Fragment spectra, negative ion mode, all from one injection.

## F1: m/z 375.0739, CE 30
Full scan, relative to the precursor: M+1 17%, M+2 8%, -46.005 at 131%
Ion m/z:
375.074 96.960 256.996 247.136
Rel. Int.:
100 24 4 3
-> Best ion formula, uncertain: C15H19O9S-. tR 3.6 min.

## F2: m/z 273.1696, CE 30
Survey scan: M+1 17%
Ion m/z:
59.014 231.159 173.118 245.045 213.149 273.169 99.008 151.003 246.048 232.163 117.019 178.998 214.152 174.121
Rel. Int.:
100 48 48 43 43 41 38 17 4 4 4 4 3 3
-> The ion is C14H25O5-. tR 3.6 min.

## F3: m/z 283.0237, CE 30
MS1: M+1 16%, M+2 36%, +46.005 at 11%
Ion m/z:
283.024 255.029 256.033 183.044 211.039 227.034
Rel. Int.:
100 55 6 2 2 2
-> Ion C15H7O6-, likely [M-H]- of C15H8O6; structure open. tR 3.6 min.

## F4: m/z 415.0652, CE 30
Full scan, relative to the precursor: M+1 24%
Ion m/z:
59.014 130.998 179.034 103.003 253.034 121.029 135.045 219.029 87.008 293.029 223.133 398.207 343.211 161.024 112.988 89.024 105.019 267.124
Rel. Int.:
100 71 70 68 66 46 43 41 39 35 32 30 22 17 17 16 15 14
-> Ion C20H15O10-, likely [M-H]- of C20H16O10; structure open. tR 3.7 min.
Chance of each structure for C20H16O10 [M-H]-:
  O=C(C=Cc1ccc(O)c(O)c1)OC(C(=O)O)C(OC(=O)c1ccccc1)C(=O)O (in silico) 20%
  none of these 80%

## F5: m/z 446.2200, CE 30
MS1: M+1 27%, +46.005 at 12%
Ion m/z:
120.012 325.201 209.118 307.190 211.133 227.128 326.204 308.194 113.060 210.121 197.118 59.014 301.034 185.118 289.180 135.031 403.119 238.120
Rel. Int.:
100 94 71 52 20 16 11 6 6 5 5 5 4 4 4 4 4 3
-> Ion C21H36NO7S-, likely [M-H]- of C21H37NO7S; structure open. tR 3.7 min.

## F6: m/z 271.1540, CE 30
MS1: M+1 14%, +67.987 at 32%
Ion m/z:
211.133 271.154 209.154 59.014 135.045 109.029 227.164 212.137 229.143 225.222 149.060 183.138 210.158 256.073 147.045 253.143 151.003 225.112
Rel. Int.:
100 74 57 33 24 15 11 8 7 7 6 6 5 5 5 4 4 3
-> The ion is C14H23O5-. tR 3.7 min.

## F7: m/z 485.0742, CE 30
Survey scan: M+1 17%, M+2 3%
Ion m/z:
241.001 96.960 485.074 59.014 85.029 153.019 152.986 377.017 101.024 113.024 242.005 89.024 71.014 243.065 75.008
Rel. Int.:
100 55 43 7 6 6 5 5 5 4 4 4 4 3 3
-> Ion C20H21O12S-, likely [M-H]- of C20H22O12S; structure open. tR 3.7 min.

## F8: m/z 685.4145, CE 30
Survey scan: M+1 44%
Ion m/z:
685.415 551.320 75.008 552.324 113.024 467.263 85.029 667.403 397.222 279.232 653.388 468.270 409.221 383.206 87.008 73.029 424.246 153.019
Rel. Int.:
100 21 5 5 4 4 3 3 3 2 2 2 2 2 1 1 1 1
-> Best ion formula, uncertain: C36H61O12-. This ion alone may not settle the call. tR 3.7 min.

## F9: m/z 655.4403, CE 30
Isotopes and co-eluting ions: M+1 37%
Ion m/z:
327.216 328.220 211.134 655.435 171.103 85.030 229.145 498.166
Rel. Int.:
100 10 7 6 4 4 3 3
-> The ion is C36H63O10-. Class: Fatty Acyls. tR 3.7 min.

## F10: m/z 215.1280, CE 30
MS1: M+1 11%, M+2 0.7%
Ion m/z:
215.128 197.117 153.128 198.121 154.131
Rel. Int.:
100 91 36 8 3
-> The ion is C11H19O4-. tR 3.7 min.

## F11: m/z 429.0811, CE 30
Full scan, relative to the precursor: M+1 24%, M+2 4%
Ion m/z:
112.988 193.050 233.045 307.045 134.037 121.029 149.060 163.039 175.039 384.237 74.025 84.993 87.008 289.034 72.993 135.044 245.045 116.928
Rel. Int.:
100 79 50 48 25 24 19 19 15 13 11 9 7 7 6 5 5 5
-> Ion C21H17O10-, likely [M-H]- of C21H18O10; structure open. Class: Cinnamic acids and derivatives. tR 3.7 min.

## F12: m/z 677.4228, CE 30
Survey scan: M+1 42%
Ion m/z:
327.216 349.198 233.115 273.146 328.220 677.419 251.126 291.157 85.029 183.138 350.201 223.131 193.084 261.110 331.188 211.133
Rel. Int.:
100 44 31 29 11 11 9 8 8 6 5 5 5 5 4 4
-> Best ion formula, uncertain: C36H62NaO10-. This ion alone may not settle the call. tR 3.7 min.

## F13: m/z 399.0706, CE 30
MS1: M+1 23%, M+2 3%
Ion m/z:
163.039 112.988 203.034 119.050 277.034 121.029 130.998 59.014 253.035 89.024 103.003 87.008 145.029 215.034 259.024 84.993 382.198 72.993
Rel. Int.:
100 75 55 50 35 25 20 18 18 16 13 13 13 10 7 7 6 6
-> The ion is C20H15O9-. tR 3.8 min.

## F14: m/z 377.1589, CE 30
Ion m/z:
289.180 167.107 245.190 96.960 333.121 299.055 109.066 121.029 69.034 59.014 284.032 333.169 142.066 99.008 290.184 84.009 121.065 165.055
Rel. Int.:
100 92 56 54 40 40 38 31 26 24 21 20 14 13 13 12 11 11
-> Ion C20H25O7-, likely [M-H]- of C20H26O7; structure open. tR 3.8 min.

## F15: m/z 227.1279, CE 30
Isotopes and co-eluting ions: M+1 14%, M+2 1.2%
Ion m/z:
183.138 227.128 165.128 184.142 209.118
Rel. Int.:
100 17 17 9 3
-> The ion is C12H19O4-. Class: Fatty Acyls. tR 3.8 min.

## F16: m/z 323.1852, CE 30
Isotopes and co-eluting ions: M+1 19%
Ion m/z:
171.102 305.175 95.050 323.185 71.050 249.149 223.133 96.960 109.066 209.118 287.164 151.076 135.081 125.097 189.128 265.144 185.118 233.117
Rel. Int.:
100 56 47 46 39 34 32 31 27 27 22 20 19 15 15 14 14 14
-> The ion is C18H27O5-. tR 3.8 min.

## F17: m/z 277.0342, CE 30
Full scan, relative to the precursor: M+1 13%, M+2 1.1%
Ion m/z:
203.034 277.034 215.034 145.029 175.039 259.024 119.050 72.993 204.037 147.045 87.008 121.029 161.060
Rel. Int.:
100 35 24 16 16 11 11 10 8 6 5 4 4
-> The ion is C13H9O7-. May be an in-source fragment. tR 3.8 min.

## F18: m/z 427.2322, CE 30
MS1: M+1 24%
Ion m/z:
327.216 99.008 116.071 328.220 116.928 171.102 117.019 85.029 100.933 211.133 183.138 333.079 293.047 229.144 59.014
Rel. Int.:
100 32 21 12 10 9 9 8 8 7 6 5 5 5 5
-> The ion is C22H35O8-. tR 3.8 min.

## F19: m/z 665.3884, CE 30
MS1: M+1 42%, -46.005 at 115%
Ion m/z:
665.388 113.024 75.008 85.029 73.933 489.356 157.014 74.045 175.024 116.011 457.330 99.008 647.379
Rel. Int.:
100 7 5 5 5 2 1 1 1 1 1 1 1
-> The ion is C36H57O11-. Class: Prenol lipids. tR 3.8 min.

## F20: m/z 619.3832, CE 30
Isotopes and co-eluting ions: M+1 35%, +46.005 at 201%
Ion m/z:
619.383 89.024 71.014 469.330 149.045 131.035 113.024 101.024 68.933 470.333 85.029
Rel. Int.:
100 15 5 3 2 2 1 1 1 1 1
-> The ion is C35H55O9-. tR 3.8 min.

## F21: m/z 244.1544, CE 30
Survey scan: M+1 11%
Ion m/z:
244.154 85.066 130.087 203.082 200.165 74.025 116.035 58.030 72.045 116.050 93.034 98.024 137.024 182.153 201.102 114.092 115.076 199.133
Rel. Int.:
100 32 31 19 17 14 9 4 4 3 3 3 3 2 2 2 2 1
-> Ion C12H22NO4-, likely [M-H]- of C12H23NO4; structure open. Class: Carboxylic acids and derivatives. tR 3.8 min.

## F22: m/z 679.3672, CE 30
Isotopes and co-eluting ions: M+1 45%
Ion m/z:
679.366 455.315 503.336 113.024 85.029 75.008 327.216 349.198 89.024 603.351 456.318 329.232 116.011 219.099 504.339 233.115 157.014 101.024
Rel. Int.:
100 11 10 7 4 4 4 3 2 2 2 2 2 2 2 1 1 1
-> Ion C36H55O12-, likely [M-H]- of C36H56O12; structure open. tR 3.8 min.

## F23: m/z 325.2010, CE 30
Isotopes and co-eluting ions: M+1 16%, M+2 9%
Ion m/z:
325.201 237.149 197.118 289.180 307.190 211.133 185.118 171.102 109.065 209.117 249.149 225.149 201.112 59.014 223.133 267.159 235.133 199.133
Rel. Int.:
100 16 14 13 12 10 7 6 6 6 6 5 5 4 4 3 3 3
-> The ion is C18H29O5-. tR 3.8 min.

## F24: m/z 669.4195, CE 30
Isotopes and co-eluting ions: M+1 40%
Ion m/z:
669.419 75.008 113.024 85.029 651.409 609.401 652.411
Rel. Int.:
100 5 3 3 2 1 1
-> The ion is C36H61O11-. tR 3.9 min.

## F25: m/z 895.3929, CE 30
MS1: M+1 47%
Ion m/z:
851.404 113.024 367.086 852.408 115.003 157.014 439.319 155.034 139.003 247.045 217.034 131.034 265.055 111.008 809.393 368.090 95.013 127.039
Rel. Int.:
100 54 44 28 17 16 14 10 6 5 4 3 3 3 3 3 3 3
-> Ion C44H63O19-, likely [M-H]- of C44H64O19; structure open. tR 3.9 min.

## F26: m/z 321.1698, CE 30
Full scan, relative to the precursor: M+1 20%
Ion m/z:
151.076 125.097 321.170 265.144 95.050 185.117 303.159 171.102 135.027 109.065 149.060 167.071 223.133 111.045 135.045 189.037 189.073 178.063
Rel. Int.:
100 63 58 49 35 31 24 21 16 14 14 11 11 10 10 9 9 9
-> Ion C18H25O5-, likely [M-H]- of C18H26O5; structure open. tR 3.9 min.

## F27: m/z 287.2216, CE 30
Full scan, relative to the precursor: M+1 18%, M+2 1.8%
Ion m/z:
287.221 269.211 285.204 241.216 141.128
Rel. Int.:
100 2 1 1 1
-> The ion is C16H31O4-. Class: Fatty Acyls. tR 3.9 min.

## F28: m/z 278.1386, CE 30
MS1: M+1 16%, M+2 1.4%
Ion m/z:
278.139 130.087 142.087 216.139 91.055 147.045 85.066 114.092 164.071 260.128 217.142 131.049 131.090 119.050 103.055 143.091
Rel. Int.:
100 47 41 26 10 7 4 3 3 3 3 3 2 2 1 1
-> Ion C15H20NO4-, likely [M-H]- of C15H21NO4; structure open. Class: Carboxylic acids and derivatives. tR 3.9 min.
Chance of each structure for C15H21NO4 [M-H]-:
  CC(C)CC(NC(=O)C(O)Cc1ccccc1)C(=O)O (in silico) 8%
  CC(C)CC(O)C(=O)NC(Cc1ccccc1)C(=O)O 5%
  CC(C)C(C(=O)O)N(C)C(=O)C(O)Cc1ccccc1 4%
  CCC(C)C(NC(=O)C(O)Cc1ccccc1)C(=O)O (in silico) 4%
  none of these 79%

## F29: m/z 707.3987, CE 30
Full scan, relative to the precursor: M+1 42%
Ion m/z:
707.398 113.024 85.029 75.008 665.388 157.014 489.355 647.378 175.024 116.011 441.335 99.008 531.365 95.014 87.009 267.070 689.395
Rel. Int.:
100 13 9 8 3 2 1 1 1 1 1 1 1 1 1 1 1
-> The ion is C38H59O12-. tR 3.9 min.

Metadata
Species: Medicago sativa (alfalfa silage)
Acquired on: Thermo Orbitrap Exploris 120
Treatment: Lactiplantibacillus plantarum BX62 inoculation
Method: negative mode
Material: alfalfa silage
This injection: chromatography: Reversed phase; Phenomenex Kinetex HILIC (50 x 2.1 mm, 2.6 μm); sample source: BX62 Silage; factor: BX62 inoculation
Data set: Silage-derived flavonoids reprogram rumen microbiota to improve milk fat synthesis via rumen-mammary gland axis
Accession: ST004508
